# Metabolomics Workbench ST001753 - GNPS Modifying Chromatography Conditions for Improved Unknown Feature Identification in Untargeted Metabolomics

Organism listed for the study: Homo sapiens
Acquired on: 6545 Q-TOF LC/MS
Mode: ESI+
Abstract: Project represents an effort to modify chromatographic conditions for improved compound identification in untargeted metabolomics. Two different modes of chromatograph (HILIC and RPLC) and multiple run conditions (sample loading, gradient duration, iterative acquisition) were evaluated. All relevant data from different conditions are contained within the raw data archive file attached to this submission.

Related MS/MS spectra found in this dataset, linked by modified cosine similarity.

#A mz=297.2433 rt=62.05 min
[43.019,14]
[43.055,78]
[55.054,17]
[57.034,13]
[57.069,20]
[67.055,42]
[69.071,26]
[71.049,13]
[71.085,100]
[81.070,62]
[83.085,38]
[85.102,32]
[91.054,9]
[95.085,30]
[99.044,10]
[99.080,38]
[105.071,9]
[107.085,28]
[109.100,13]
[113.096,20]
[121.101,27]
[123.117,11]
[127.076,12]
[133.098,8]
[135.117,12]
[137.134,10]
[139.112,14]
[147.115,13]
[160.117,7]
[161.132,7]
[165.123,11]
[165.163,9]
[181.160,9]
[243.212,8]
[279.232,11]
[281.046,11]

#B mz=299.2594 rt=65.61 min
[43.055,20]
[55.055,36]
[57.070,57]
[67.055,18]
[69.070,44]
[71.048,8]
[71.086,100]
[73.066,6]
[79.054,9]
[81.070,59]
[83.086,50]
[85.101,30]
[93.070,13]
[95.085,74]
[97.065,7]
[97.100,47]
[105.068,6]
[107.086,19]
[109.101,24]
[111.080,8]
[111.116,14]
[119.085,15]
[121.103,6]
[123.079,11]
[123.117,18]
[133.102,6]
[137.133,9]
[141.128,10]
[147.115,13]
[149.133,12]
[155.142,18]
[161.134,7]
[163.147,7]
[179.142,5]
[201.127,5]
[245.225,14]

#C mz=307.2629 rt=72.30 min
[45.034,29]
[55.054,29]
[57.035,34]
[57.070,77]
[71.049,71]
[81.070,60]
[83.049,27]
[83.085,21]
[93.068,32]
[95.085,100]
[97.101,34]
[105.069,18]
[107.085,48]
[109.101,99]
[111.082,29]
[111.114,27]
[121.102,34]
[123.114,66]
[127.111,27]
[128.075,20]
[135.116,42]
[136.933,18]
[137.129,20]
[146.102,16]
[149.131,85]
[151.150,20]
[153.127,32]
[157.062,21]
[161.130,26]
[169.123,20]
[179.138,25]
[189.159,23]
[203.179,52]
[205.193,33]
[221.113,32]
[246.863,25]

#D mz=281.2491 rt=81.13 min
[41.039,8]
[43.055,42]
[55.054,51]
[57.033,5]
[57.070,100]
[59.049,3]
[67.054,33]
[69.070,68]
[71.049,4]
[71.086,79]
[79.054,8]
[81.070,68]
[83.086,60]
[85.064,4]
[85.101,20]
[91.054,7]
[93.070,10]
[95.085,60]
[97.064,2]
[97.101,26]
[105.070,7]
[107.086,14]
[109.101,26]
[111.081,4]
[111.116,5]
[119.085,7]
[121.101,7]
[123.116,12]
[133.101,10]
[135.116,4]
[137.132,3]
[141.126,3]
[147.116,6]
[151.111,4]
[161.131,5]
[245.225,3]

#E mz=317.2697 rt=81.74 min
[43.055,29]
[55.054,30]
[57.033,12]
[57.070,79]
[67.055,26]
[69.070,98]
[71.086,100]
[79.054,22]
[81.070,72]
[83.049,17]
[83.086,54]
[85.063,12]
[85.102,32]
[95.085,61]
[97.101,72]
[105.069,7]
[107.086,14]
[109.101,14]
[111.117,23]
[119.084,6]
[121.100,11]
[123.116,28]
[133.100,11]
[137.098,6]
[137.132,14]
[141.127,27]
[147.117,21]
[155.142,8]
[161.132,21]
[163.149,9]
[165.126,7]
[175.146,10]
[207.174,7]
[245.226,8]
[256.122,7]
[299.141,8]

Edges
E = D +H4O2 (36.021)
B = D +H2O (18.010)
A = D +O (15.994)
C = D +C2H2 (26.014)

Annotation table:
D: C18H36O4, seen as [M+H-2H2O]+. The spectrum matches 9,10-Dihydroxystearic acid, CCCCCCCCC(O)C(O)CCCCCCCC(=O)O (MSI level 2). Branching and double-bond position are not determined by this spectrum.
E: [M+H]+ of C18H36O4. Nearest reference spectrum 9,10-Dihydroxystearic acid, CCCCCCCCC(O)C(O)CCCCCCCC(=O)O; the fit is partial, so an isomer is as likely. Branching and double-bond position are not determined by this spectrum.
B: The ion is C18H35O3+. (p = 1.00)
A: The ion is C18H33O3+. (p = 1.00)
C: The ion is C20H35O2+. (p = 1.00)
